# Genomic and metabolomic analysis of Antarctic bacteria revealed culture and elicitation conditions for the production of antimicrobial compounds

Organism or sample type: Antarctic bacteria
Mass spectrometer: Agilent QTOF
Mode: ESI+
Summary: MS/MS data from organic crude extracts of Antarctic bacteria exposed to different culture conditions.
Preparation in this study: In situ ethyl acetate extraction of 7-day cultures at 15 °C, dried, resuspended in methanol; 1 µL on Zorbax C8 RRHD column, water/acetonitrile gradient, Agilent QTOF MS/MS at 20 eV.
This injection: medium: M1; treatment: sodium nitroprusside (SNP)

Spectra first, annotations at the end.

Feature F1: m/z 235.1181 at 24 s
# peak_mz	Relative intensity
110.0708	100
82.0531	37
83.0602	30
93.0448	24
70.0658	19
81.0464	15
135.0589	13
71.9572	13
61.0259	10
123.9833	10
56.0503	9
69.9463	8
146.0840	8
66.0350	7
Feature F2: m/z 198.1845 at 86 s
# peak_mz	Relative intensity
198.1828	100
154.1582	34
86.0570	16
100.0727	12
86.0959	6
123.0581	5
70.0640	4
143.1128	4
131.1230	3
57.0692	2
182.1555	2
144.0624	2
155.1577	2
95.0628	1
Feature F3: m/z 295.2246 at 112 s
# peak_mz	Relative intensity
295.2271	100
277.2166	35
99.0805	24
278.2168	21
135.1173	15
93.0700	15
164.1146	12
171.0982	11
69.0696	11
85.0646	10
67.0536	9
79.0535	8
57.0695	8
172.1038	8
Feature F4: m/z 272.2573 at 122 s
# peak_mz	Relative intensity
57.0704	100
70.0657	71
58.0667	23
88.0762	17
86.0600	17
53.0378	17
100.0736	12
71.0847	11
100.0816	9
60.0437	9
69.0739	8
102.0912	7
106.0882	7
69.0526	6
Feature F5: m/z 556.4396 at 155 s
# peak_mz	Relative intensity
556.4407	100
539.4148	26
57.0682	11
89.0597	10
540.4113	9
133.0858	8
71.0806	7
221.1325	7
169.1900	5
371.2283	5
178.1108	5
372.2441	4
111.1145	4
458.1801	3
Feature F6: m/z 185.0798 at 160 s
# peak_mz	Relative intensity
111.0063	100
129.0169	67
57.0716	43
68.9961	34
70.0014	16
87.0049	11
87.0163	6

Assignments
F1 (235.1181): [M+H]+ of C11H14N4O2. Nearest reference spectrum Cyclo(his-pro), O=C1NC(Cc2cnc[nH]2)C(=O)N2CCCC12; the fit is partial, so an isomer is as likely. Belongs to Organic acids and derivatives > Carboxylic acids and derivatives.
Annotated peaks: 110.0708 = C5H8N3+; 93.0448 = C5H5N2+; 83.0602 = C4H7N2+; 70.0658 = C4H8N+; 56.0503 = C3H6N+
F2 (198.1845): Ion C12H24NO+, likely [M+H]+ of C12H23NO; structure open. Confidence 0.93.
Annotated peaks: 198.1828 = C12H24NO+ (precursor); 154.1582 = C10H20N+ (loss of C2H4O); 86.0959 = C5H12N+; 70.0640 = C4H8N+; 57.0692 = C4H9+
F3 (295.2246): The ion is C18H31O3+. Confidence 0.97.
Annotated peaks: 295.2271 = C18H31O3+ (precursor); 277.2166 = C18H29O2+ (loss of H2O); 135.1173 = C10H15+; 99.0805 = C6H11O+; 93.0700 = C7H9+; 85.0646 = C5H9O+; 79.0535 = C6H7+; 69.0696 = C5H9+; 67.0536 = C5H7+; 57.0695 = C4H9+
F4 (272.2573): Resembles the [M+H]+ spectrum of Lauryldiethanolamine (CCCCCCCCCCCCN(CCO)CCO, m/z 274.2741); the precursor differs by -H2. That gives C16H33NO2 ([M+H]+). Most simply two fewer hydrogens (one more ring or double bond), position undetermined. The scaffold is a hypothesis.
Annotated peaks: 102.0912 = C5H12NO+; 88.0762 = C4H10NO+; 86.0600 = C4H8NO+; 71.0847 = C5H11+; 70.0657 = C4H8N+; 60.0437 = C2H6NO+; 57.0704 = C4H9+; 53.0378 = C4H5+
F5 (556.4396): The ion is C28H62NO9+. Likely class: Organooxygen compounds. Confidence 1.00.
Annotated peaks: 556.4407 = C28H62NO9+ (precursor); 540.4113 = C27H58NO9+ (loss of CH4); 539.4148 = C28H59O9+ (loss of NH3); 371.2283 = C16H35O9+; 221.1325 = C17H17+; 133.0858 = C6H13O3+; 89.0597 = C4H9O2+; 57.0682 = C4H9+
F6 (185.0798): The ion is C9H13O4+. Confidence 0.99.
Annotated peaks: 129.0169 = C5H5O4+ (loss of C4H8); 111.0063 = C5H3O3+ (loss of C4H10O); 68.9961 = C3HO2+
